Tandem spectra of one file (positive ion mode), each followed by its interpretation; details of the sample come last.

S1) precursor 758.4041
strong (>30%): 86.0963 [C5H12N+] 147.0764 [C5H11N2O3+] 157.1335 [C8H17N2O+] 185.1282 [C9H17N2O2+] 200.1027 [C8H14N3O3+] 257.1236 258.1078 [C10H16N3O5+] 275.1345 [C10H19N4O5+] 314.1703 [C14H24N3O5+] 346.1717 [C13H24N5O6+]
medium (5-30%): 84.0443 [C4H6NO+] 102.0549 [C4H8NO2+] 130.0496 [C5H8NO3+] 241.0816 [C10H13N2O5+] 413.2401 484.2761 612.3336 [C27H46N7O9+] 758.4002 [C32H56N9O12+ precursor]
Assignment: C32H56N9O12+; most likely C32H55N9O12 as [M+H]+. No structure assigned. Confidence 0.97. It comes off at 5.9 min.
Ranked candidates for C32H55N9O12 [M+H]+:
CC(C)CC(NC(=O)C(C)N)C(=O)NC(CCC(=O)O)C(=O)NC(C(=O)NC(C)C(=O)NC(CCC(N)=O)C(=O)NC(CCC(N)=O)C(=O)O)C(C)C (in silico) (7%)
CCC(C)C(NC(=O)C(C)N)C(=O)NC(CCC(=O)O)C(=O)NC(C(=O)NC(C)C(=O)NC(CCC(N)=O)C(=O)NC(CCC(N)=O)C(=O)O)C(C)C (in silico) (3%)
not listed (90%)

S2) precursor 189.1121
strong (>30%): 69.0700 [C5H9+] 84.9595 92.9494 111.0803 [C7H11O+] 143.0700 [C7H11O3+] 174.9954
medium (5-30%): 97.0646 [C6H9O+] 110.9587 118.9643 124.9275 125.0593 [C7H9O2+] 129.0912 [C7H13O2+] 142.9380 143.9702 146.9934 157.0856 [C8H13O3+] 161.9819 175.0960 [C8H15O4+]
Assignment: C9H17O4+; most likely C9H16O4 as [M+H]+. No structure assigned. Confidence 0.94. It comes off at 6.0 min.

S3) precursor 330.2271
strong (>30%): 116.1069 [C6H14NO+] 330.2269 [C17H32NO5+ precursor]
medium (5-30%): 76.0756 [C3H10NO+] 81.0698 [C6H9+] 115.0390 [C5H7O3+] 123.1168 [C9H15+]
weak (<5%): 84.0806 [C5H10N+] 142.1224 [C8H16NO+]
Assignment: C17H32NO5+; most likely C17H31NO5 as [M+H]+. No structure assigned. Class: Fatty Acyls. Confidence 0.97. It comes off at 6.1 min.
Ranked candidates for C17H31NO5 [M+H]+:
COCCN1C(C)(C)CC(OC(=O)CCCC(=O)O)CC1(C)C (in silico) (9%)
COCCN1C(C)(C)CC(OC(=O)CCC(=O)OC)CC1(C)C (in silico) (6%)
not listed (85%)

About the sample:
Sample origin: Mus musculus
Instrument: Q Exactive HF
Sample metadata: material: pancreatic islets
Title: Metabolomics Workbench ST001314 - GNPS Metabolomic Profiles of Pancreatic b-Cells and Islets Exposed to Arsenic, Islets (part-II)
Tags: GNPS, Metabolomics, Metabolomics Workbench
